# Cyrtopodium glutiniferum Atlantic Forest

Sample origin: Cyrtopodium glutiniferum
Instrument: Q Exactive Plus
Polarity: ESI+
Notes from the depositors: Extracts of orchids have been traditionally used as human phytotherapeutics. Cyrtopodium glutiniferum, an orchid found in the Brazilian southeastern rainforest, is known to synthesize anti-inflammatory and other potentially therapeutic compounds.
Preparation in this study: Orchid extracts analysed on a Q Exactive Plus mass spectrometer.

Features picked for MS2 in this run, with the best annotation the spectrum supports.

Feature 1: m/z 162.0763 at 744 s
x = 58.030, i = 17, ann = C2H4NO+; x = 60.045, i = 54, ann = C2H6NO+; x = 69.034, i = 12, ann = C4H5O+; x = 72.045, i = 8, ann = C3H6NO+; x = 80.050, i = 7, ann = C5H6N+; x = 81.034, i = 7, ann = C5H5O+; x = 84.045, i = 12, ann = C4H6NO+; x = 85.029, i = 50, ann = C4H5O2+; x = 86.024, i = 37, ann = C3H4NO2+; x = 97.029, i = 12, ann = C5H5O2+; x = 98.061, i = 27, ann = C5H8NO+; x = 99.045, i = 7, ann = C5H7O2+; x = 103.040, i = 6, ann = C4H7O3+; x = 103.055, i = 13; x = 107.086, i = 8; x = 116.071, i = 28, ann = C5H10NO2+; x = 126.056, i = 27, ann = C6H8NO2+; x = 127.039, i = 7, ann = C6H7O3+; x = 131.050, i = 28; x = 144.066, i = 100, ann = C6H10NO3+; x = 145.069, i = 11; x = 162.077, i = 51, ann = C6H12NO4+ precursor
Which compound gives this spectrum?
Ion formula C6H12NO4+; adduct and structure open.
Candidates, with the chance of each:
2-amino-3,4,5,6-tetrahydroxyhexanal, NC(C=O)C(O)C(O)C(O)CO as [M+H-H2O]+ 0.11
Glucosamine, NC1C(O)OC(CO)C(O)C1O as [M+H-H2O]+ 0.05
3-amino-2,3-dideoxy-scyllo-inosose, NC1CC(=O)C(O)C(O)C1O as [M+H]+ 0.03
other 0.81

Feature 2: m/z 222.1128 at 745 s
x = 58.066, i = 44, ann = C3H8N+; x = 67.055, i = 40, ann = C5H7+; x = 79.055, i = 30, ann = C6H7+; x = 81.071, i = 63, ann = C6H9+; x = 91.055, i = 52, ann = C7H7+; x = 93.071, i = 62, ann = C7H9+; x = 95.086, i = 55, ann = C7H11+; x = 107.086, i = 40, ann = C8H11+; x = 109.102, i = 35, ann = C8H13+; x = 119.050, i = 53, ann = C8H7O+; x = 121.065, i = 43, ann = C8H9O+; x = 121.102, i = 41, ann = C9H13+; x = 135.044, i = 45, ann = C8H7O2+; x = 135.117, i = 29, ann = C10H15+; x = 136.121, i = 25; x = 138.055, i = 29, ann = C7H8NO2+; x = 163.040, i = 34, ann = C9H7O3+; x = 163.148, i = 32; x = 178.123, i = 38, ann = C11H16NO+; x = 194.118, i = 28, ann = C11H16NO2+; x = 205.159, i = 26; x = 222.113, i = 100, ann = C12H16NO3+ precursor
Annotation?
Ion formula C12H16NO3+; adduct and structure open.

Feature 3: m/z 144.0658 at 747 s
x = 62.930, i = 5; x = 69.034, i = 5, ann = C4H5O+; x = 70.066, i = 10, ann = C4H8N+; x = 71.050, i = 4, ann = C4H7O+; x = 80.050, i = 6, ann = C5H6N+; x = 81.034, i = 6, ann = C5H5O+; x = 84.045, i = 15, ann = C4H6NO+; x = 84.082, i = 4; x = 85.029, i = 14, ann = C4H5O2+; x = 86.024, i = 5, ann = C3H4NO2+; x = 96.045, i = 10, ann = C5H6NO+; x = 97.029, i = 6, ann = C5H5O2+; x = 98.061, i = 38, ann = C5H8NO+; x = 98.097, i = 17; x = 99.045, i = 11, ann = C5H7O2+; x = 99.064, i = 3; x = 102.056, i = 4, ann = C4H8NO2+; x = 114.056, i = 4, ann = C5H8NO2+; x = 121.967, i = 27; x = 126.056, i = 22, ann = C6H8NO2+; x = 127.040, i = 5, ann = C6H7O3+; x = 144.066, i = 100, ann = C6H10NO3+ precursor
What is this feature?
Ion formula C6H10NO3+; adduct and structure open.

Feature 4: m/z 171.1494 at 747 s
x = 55.055, i = 8, ann = C4H7+; x = 70.066, i = 3; x = 72.045, i = 77, ann = C3H6NO+; x = 73.048, i = 3; x = 83.086, i = 21, ann = C6H11+; x = 84.082, i = 3; x = 89.072, i = 93, ann = C3H9N2O+; x = 90.075, i = 5; x = 98.061, i = 5, ann = C5H8NO+; x = 111.056, i = 4; x = 112.076, i = 3; x = 126.055, i = 30; x = 126.092, i = 4; x = 130.087, i = 2; x = 144.066, i = 3; x = 148.977, i = 5; x = 153.065, i = 5; x = 153.103, i = 2; x = 154.086, i = 4; x = 154.123, i = 2; x = 171.150, i = 100, ann = C9H19N2O+ precursor
Annotation?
C9H19N2O+; most likely C9H18N2O as [M+H]+. No structure assigned.
Candidates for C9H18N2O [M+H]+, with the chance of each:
3-Cyclohexyl-1,1-dimethylurea, CN(C)C(=O)NC1CCCCC1 0.20
other 0.80

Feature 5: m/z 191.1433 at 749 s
x = 58.066, i = 13; x = 69.034, i = 6, ann = C4H5O+; x = 79.055, i = 6, ann = C6H7+; x = 93.071, i = 6, ann = C7H9+; x = 103.055, i = 5, ann = C8H7+; x = 105.071, i = 29, ann = C8H9+; x = 107.086, i = 6, ann = C8H11+; x = 119.050, i = 6, ann = C8H7O+; x = 119.086, i = 5, ann = C9H11+; x = 121.102, i = 7, ann = C9H13+; x = 128.020, i = 10; x = 131.050, i = 7; x = 131.086, i = 5, ann = C10H11+; x = 133.065, i = 67, ann = C9H9O+; x = 133.101, i = 7, ann = C10H13+; x = 149.097, i = 100, ann = C10H13O+; x = 150.100, i = 17; x = 163.075, i = 6; x = 164.070, i = 8; x = 173.132, i = 4; x = 174.055, i = 5; x = 191.143, i = 28, ann = C13H19O+ precursor
Annotation?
Ion formula C13H19O+; adduct and structure open.

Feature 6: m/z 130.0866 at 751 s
x = 67.055, i = 4; x = 70.066, i = 3; x = 74.097, i = 3; x = 83.050, i = 3; x = 84.045, i = 3; x = 84.082, i = 100, ann = C5H10N+; x = 85.065, i = 2; x = 85.085, i = 9; x = 91.055, i = 4; x = 95.050, i = 4; x = 103.055, i = 16; x = 112.076, i = 3; x = 113.060, i = 3; x = 130.087, i = 43, ann = C6H12NO2+ precursor
What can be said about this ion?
C6H12NO2+; most likely C6H11NO2 as [M+H]+. No structure assigned.

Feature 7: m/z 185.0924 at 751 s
x = 84.045, i = 25, ann = C4H6NO+; x = 85.029, i = 21, ann = C4H5O2+; x = 93.071, i = 14, ann = C7H9+; x = 95.061, i = 13, ann = C5H7N2+; x = 96.045, i = 12, ann = C5H6NO+; x = 98.061, i = 21, ann = C5H8NO+; x = 107.061, i = 44, ann = C6H7N2+; x = 119.061, i = 16, ann = C7H7N2+; x = 121.077, i = 62, ann = C7H9N2+; x = 122.060, i = 44, ann = C7H8NO+; x = 123.056, i = 16, ann = C6H7N2O+; x = 124.040, i = 13, ann = C6H6NO2+; x = 126.055, i = 95, ann = C6H8NO2+; x = 137.071, i = 28, ann = C7H9N2O+; x = 138.055, i = 22, ann = C7H8NO2+; x = 144.066, i = 92, ann = C6H10NO3+; x = 149.071, i = 100, ann = C8H9N2O+; x = 150.056, i = 23, ann = C8H8NO2+; x = 150.075, i = 12; x = 167.082, i = 78, ann = C8H11N2O2+; x = 168.066, i = 35, ann = C8H10NO3+; x = 185.093, i = 62, ann = C8H13N2O3+ precursor
What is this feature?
Ion formula C8H13N2O3+; adduct and structure open.

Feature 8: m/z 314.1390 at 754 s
x = 91.055, i = 4, ann = C7H7+ benzyl/tropylium; x = 93.071, i = 7, ann = C7H9+; x = 103.055, i = 4, ann = C8H7+; x = 117.034, i = 9, ann = C8H5O+; x = 121.065, i = 54, ann = C8H9O+ (piece *CCc1ccc(O)cc1); x = 122.069, i = 5; x = 145.029, i = 43, ann = C9H5O2+; x = 146.032, i = 4; x = 149.060, i = 3, ann = C9H9O2+ (piece *C=Cc1ccc(O)c(OC)c1); x = 177.055, i = 100, ann = C10H9O3+ feruloyl acylium; x = 178.059, i = 15; x = 314.139, i = 62, ann = C18H20NO4+ precursor
Which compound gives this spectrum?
C18H19NO4, seen as [M+H]+. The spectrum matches feruloyltyramine, COc1cc(C=CC(=O)NCCc2ccc(O)cc2)ccc1O (MSI level 2). Class: Phenols.

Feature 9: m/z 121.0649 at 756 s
x = 53.040, i = 7, ann = C4H5+; x = 65.039, i = 2; x = 67.055, i = 4, ann = C5H7+; x = 79.055, i = 20, ann = C6H7+; x = 80.050, i = 4; x = 81.034, i = 2; x = 91.055, i = 31, ann = C7H7+; x = 92.058, i = 4; x = 93.045, i = 6; x = 93.071, i = 68, ann = C7H9+; x = 94.042, i = 5; x = 94.066, i = 13; x = 94.074, i = 9; x = 95.050, i = 7, ann = C6H7O+; x = 103.055, i = 40, ann = C8H7+; x = 104.058, i = 6; x = 105.070, i = 18; x = 119.086, i = 3; x = 121.065, i = 100, ann = C8H9O+ precursor
Identity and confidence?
Ion formula C8H9O+; adduct and structure open.

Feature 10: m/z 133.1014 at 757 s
x = 70.066, i = 2; x = 78.047, i = 3; x = 88.076, i = 3; x = 91.055, i = 6, ann = C7H7+; x = 93.071, i = 10, ann = C7H9+; x = 105.071, i = 100, ann = C8H9+; x = 106.074, i = 14; x = 116.071, i = 2; x = 133.102, i = 62, ann = C10H13+ precursor
Which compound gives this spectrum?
Ion formula C10H13+; adduct and structure open. Class: Benzene and substituted derivatives.

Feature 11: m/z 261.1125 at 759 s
x = 81.071, i = 3; x = 91.055, i = 7, ann = C7H7+; x = 105.070, i = 3; x = 109.065, i = 4, ann = C7H9O+; x = 119.050, i = 6, ann = C8H7O+; x = 137.060, i = 100, ann = C8H9O2+; x = 138.063, i = 12; x = 151.076, i = 11, ann = C9H11O2+; x = 156.175, i = 20; x = 200.202, i = 5; x = 261.108, i = 11
Which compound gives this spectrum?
C15H17O4+; most likely C15H16O4 as [M+H]+. No structure assigned.

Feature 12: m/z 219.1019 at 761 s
x = 91.055, i = 14, ann = C7H7+; x = 105.070, i = 12, ann = C8H9+; x = 107.086, i = 11, ann = C8H11+; x = 117.071, i = 11, ann = C9H9+; x = 129.071, i = 28, ann = C10H9+; x = 131.086, i = 38, ann = C10H11+; x = 135.081, i = 21, ann = C9H11O+; x = 141.070, i = 22, ann = C11H9+; x = 145.102, i = 13, ann = C11H13+; x = 157.065, i = 23, ann = C11H9O+; x = 158.073, i = 14, ann = C11H10O+•; x = 159.081, i = 26, ann = C11H11O+; x = 159.117, i = 20; x = 169.065, i = 13, ann = C12H9O+; x = 173.133, i = 15; x = 174.068, i = 52, ann = C11H10O2+•; x = 175.075, i = 15; x = 186.068, i = 11, ann = C12H10O2+•; x = 189.092, i = 93, ann = C12H13O2+; x = 190.095, i = 18; x = 201.091, i = 34, ann = C13H13O2+; x = 219.102, i = 100, ann = C13H15O3+ precursor
Identity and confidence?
Ion formula C13H15O3+; adduct and structure open.

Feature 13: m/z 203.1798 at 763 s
x = 67.055, i = 13, ann = C5H7+; x = 69.071, i = 15, ann = C5H9+; x = 81.034, i = 9; x = 81.071, i = 28, ann = C6H9+; x = 84.045, i = 15; x = 85.029, i = 17; x = 91.055, i = 11, ann = C7H7+; x = 93.070, i = 12, ann = C7H9+; x = 95.086, i = 45, ann = C7H11+; x = 105.071, i = 43, ann = C8H9+; x = 107.086, i = 15, ann = C8H11+; x = 109.102, i = 25, ann = C8H13+; x = 119.086, i = 37, ann = C9H11+; x = 121.102, i = 22, ann = C9H13+; x = 126.056, i = 26; x = 133.102, i = 31, ann = C10H13+; x = 144.066, i = 23; x = 147.117, i = 57, ann = C11H15+; x = 148.121, i = 10; x = 161.133, i = 21, ann = C12H17+; x = 162.077, i = 20; x = 203.180, i = 100, ann = C15H23+ precursor
Which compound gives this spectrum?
Ion formula C15H23+; adduct and structure open.

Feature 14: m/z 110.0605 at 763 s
x = 55.055, i = 3, ann = C4H7+; x = 65.040, i = 2, ann = C5H5+; x = 67.042, i = 1; x = 67.055, i = 1, ann = C5H7+; x = 68.050, i = 3, ann = C4H6N+; x = 68.058, i = 1; x = 69.034, i = 2, ann = C4H5O+; x = 69.045, i = 1; x = 69.071, i = 1; x = 80.050, i = 1, ann = C5H6N+; x = 82.053, i = 1; x = 82.066, i = 6, ann = C5H8N+; x = 83.050, i = 8, ann = C5H7O+; x = 83.061, i = 2; x = 92.050, i = 1, ann = C6H6N+; x = 93.045, i = 1; x = 93.071, i = 1; x = 110.061, i = 100, ann = C6H8NO+ precursor
What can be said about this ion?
Ion formula C6H8NO+; adduct and structure open.

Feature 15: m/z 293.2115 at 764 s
x = 67.055, i = 32, ann = C5H7+; x = 69.071, i = 26, ann = C5H9+; x = 79.055, i = 28, ann = C6H7+; x = 81.034, i = 17, ann = C5H5O+; x = 81.071, i = 40, ann = C6H9+; x = 91.055, i = 16, ann = C7H7+; x = 93.071, i = 35, ann = C7H9+; x = 95.086, i = 37, ann = C7H11+; x = 105.071, i = 24, ann = C8H9+; x = 107.050, i = 30, ann = C7H7O+; x = 107.086, i = 34, ann = C8H11+; x = 109.065, i = 16, ann = C7H9O+; x = 109.102, i = 18, ann = C8H13+; x = 119.086, i = 18, ann = C9H11+; x = 121.102, i = 21, ann = C9H13+; x = 131.086, i = 19, ann = C10H11+; x = 133.102, i = 20, ann = C10H13+; x = 145.102, i = 17, ann = C11H13+; x = 188.071, i = 15; x = 275.201, i = 81, ann = C18H27O2+; x = 276.204, i = 25; x = 293.211, i = 100, ann = C18H29O3+ precursor
What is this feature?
Ion formula C18H29O3+; adduct and structure open. Class: Fatty Acyls.

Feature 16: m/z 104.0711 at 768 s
x = 53.040, i = 15; x = 58.066, i = 33, ann = C3H8N+; x = 60.082, i = 25, ann = C3H10N+; x = 68.050, i = 2; x = 69.034, i = 23, ann = C4H5O+; x = 74.061, i = 2; x = 79.055, i = 37; x = 81.034, i = 3; x = 86.061, i = 37, ann = C4H8NO+; x = 87.009, i = 11; x = 87.045, i = 100, ann = C4H7O2+; x = 88.048, i = 8; x = 95.050, i = 21; x = 104.071, i = 14, ann = C4H10NO2+ precursor
Which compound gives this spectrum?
C4H10NO2+; most likely C4H9NO2 as [M+H]+. No structure assigned.
Candidates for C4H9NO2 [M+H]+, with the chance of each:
gamma-Aminobutyric acid, NCCCC(=O)O 0.16
other 0.84

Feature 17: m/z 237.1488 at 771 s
x = 59.050, i = 29, ann = C3H7O+; x = 69.071, i = 17, ann = C5H9+; x = 79.055, i = 18, ann = C6H7+; x = 81.071, i = 73, ann = C6H9+; x = 83.050, i = 20, ann = C5H7O+; x = 93.071, i = 48, ann = C7H9+; x = 95.086, i = 48, ann = C7H11+; x = 97.065, i = 23, ann = C6H9O+; x = 105.071, i = 24, ann = C8H9+; x = 107.086, i = 65, ann = C8H11+; x = 109.102, i = 21, ann = C8H13+; x = 119.086, i = 27, ann = C9H11+; x = 121.102, i = 30, ann = C9H13+; x = 125.097, i = 18, ann = C8H13O+; x = 133.102, i = 25, ann = C10H13+; x = 135.117, i = 100, ann = C10H15+; x = 145.102, i = 18, ann = C11H13+; x = 149.133, i = 31, ann = C11H17+; x = 161.133, i = 35, ann = C12H17+; x = 201.164, i = 20; x = 219.175, i = 42; x = 237.149, i = 16, ann = C14H21O3+ precursor
Annotation?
Ion formula C14H21O3+; adduct and structure open.

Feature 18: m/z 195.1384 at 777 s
x = 67.055, i = 22, ann = C5H7+; x = 69.071, i = 10, ann = C5H9+; x = 79.055, i = 23, ann = C6H7+; x = 81.071, i = 76, ann = C6H9+; x = 89.061, i = 17; x = 91.055, i = 12, ann = C7H7+; x = 93.071, i = 71, ann = C7H9+; x = 95.086, i = 47, ann = C7H11+; x = 107.050, i = 16, ann = C7H7O+; x = 107.086, i = 28, ann = C8H11+; x = 121.065, i = 9, ann = C8H9O+; x = 121.102, i = 11, ann = C9H13+; x = 133.102, i = 17, ann = C10H13+; x = 135.082, i = 10, ann = C9H11O+; x = 135.117, i = 100, ann = C10H15+; x = 136.121, i = 14; x = 149.133, i = 22, ann = C11H17+; x = 150.092, i = 10; x = 159.117, i = 20, ann = C12H15+; x = 177.128, i = 41, ann = C12H17O+; x = 178.087, i = 14; x = 195.138, i = 22, ann = C12H19O2+ precursor
What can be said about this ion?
Ion formula C12H19O2+; adduct and structure open.

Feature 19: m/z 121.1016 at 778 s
x = 53.039, i = 9, ann = C4H5+; x = 55.055, i = 2; x = 65.039, i = 3; x = 67.055, i = 8, ann = C5H7+; x = 79.055, i = 34, ann = C6H7+; x = 80.050, i = 10; x = 81.034, i = 2; x = 88.022, i = 3; x = 91.055, i = 38, ann = C7H7+; x = 92.058, i = 3; x = 93.045, i = 11; x = 93.071, i = 100, ann = C7H9+; x = 94.042, i = 3; x = 94.066, i = 32; x = 94.074, i = 14; x = 95.050, i = 15; x = 103.055, i = 28; x = 105.034, i = 3; x = 105.071, i = 38, ann = C8H9+; x = 106.073, i = 3; x = 119.086, i = 3; x = 121.102, i = 63, ann = C9H13+ precursor
What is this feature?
Ion formula C9H13+; adduct and structure open.

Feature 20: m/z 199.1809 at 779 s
x = 55.055, i = 2; x = 67.055, i = 2; x = 72.045, i = 8, ann = C3H6NO+; x = 74.097, i = 100, ann = C4H12N+; x = 75.100, i = 5; x = 81.071, i = 3; x = 83.086, i = 7, ann = C6H11+; x = 100.076, i = 31, ann = C5H10NO+; x = 109.077, i = 5, ann = C6H9N2+; x = 110.060, i = 2; x = 117.103, i = 2; x = 121.076, i = 6; x = 128.951, i = 2; x = 135.092, i = 6; x = 136.076, i = 4; x = 140.071, i = 3; x = 146.962, i = 4; x = 154.087, i = 3; x = 163.087, i = 9; x = 181.098, i = 7; x = 182.082, i = 5; x = 199.181, i = 35, ann = C11H23N2O+ precursor
Identity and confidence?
C11H23N2O+; most likely C11H22N2O as [M+H]+. No structure assigned. Class: Organic carbonic acids and derivatives.
Candidates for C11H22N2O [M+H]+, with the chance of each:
3-cyclohexyl-1,1-diethylurea, CCN(CC)C(=O)NC1CCCCC1 0.17
3-(cyclopentylmethyl)-1,1-diethylurea, CCN(CC)C(=O)NCC1CCCC1 0.05
other 0.78

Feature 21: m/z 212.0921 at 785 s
x = 67.055, i = 12, ann = C5H7+; x = 69.071, i = 12, ann = C5H9+; x = 70.066, i = 14, ann = C4H8N+; x = 71.050, i = 13, ann = C4H7O+; x = 80.050, i = 13, ann = C5H6N+; x = 81.034, i = 16, ann = C5H5O+; x = 81.071, i = 18, ann = C6H9+; x = 83.086, i = 14, ann = C6H11+; x = 88.076, i = 100, ann = C4H10NO+; x = 91.055, i = 28, ann = C7H7+; x = 93.071, i = 13, ann = C7H9+; x = 95.086, i = 15, ann = C7H11+; x = 98.061, i = 39, ann = C5H8NO+; x = 107.086, i = 14, ann = C8H11+; x = 111.045, i = 15, ann = C6H7O2+; x = 138.092, i = 13, ann = C8H12NO+; x = 166.087, i = 12, ann = C9H12NO2+; x = 177.103, i = 16; x = 185.072, i = 12; x = 194.082, i = 30, ann = C10H12NO3+; x = 195.114, i = 18; x = 212.094, i = 38, ann = C10H14NO4+ precursor
Which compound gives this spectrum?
Ion formula C10H14NO4+; adduct and structure open.

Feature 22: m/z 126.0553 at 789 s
x = 80.050, i = 4, ann = C5H6N+; x = 81.034, i = 3, ann = C5H5O+; x = 98.061, i = 1; x = 108.045, i = 31, ann = C6H6NO+; x = 109.029, i = 1; x = 109.048, i = 3; x = 109.076, i = 1; x = 126.055, i = 100, ann = C6H8NO2+ precursor
What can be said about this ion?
Ion formula C6H8NO2+; adduct and structure open.

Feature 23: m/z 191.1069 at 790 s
x = 67.055, i = 14, ann = C5H7+; x = 79.055, i = 13, ann = C6H7+; x = 91.055, i = 23, ann = C7H7+; x = 93.071, i = 10, ann = C7H9+; x = 95.050, i = 15, ann = C6H7O+; x = 97.066, i = 10, ann = C6H9O+; x = 105.071, i = 23, ann = C8H9+; x = 107.050, i = 27, ann = C7H7O+; x = 107.086, i = 12, ann = C8H11+; x = 117.070, i = 12, ann = C9H9+; x = 121.102, i = 11, ann = C9H13+; x = 131.050, i = 9, ann = C9H7O+; x = 131.086, i = 27, ann = C10H11+; x = 133.065, i = 31, ann = C9H9O+; x = 133.102, i = 17, ann = C10H13+; x = 145.102, i = 32, ann = C11H13+; x = 147.081, i = 10, ann = C10H11O+; x = 149.097, i = 11, ann = C10H13O+; x = 155.086, i = 15, ann = C12H11+; x = 163.112, i = 17, ann = C11H15O+; x = 173.097, i = 47, ann = C12H13O+; x = 191.107, i = 100, ann = C12H15O2+ precursor
Annotation?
Ion formula C12H15O2+; adduct and structure open. May be an in-source fragment.

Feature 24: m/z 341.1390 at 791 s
x = 67.055, i = 9, ann = C5H7+; x = 71.050, i = 5, ann = C4H7O+; x = 81.070, i = 12, ann = C6H9+; x = 84.045, i = 4; x = 85.029, i = 9, ann = C4H5O2+; x = 91.055, i = 8, ann = C7H7+; x = 93.070, i = 10, ann = C7H9+; x = 95.086, i = 11, ann = C7H11+; x = 99.045, i = 12, ann = C5H7O2+; x = 106.050, i = 9; x = 109.065, i = 5, ann = C7H9O+; x = 109.102, i = 4, ann = C8H13+; x = 121.065, i = 4, ann = C8H9O+; x = 135.081, i = 5, ann = C9H11O+; x = 137.060, i = 100, ann = C8H9O2+; x = 287.165, i = 14; x = 301.141, i = 4; x = 305.174, i = 10; x = 323.128, i = 4; x = 323.186, i = 14; x = 324.217, i = 9; x = 341.139, i = 20, ann = C20H21O5+ precursor
What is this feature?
Tentative composition C20H21O5+.

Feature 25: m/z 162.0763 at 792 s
x = 56.050, i = 5, ann = C3H6N+; x = 58.030, i = 16, ann = C2H4NO+; x = 60.045, i = 49, ann = C2H6NO+; x = 69.034, i = 11, ann = C4H5O+; x = 72.045, i = 8, ann = C3H6NO+; x = 80.050, i = 6, ann = C5H6N+; x = 81.034, i = 9, ann = C5H5O+; x = 84.045, i = 11, ann = C4H6NO+; x = 85.029, i = 48, ann = C4H5O2+; x = 86.024, i = 39, ann = C3H4NO2+; x = 97.029, i = 14, ann = C5H5O2+; x = 98.061, i = 23, ann = C5H8NO+; x = 99.045, i = 6, ann = C5H7O2+; x = 103.055, i = 10; x = 107.086, i = 6; x = 116.071, i = 26, ann = C5H10NO2+; x = 126.056, i = 27, ann = C6H8NO2+; x = 127.039, i = 5, ann = C6H7O3+; x = 131.050, i = 21; x = 144.066, i = 100, ann = C6H10NO3+; x = 145.069, i = 11; x = 162.077, i = 46, ann = C6H12NO4+ precursor
Annotation?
Ion formula C6H12NO4+; adduct and structure open.
Candidates, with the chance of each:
2-amino-3,4,5,6-tetrahydroxyhexanal, NC(C=O)C(O)C(O)C(O)CO as [M+H-H2O]+ 0.11
Glucosamine, NC1C(O)OC(CO)C(O)C1O as [M+H-H2O]+ 0.05
3-amino-2,3-dideoxy-scyllo-inosose, NC1CC(=O)C(O)C(O)C1O as [M+H]+ 0.03
other 0.81
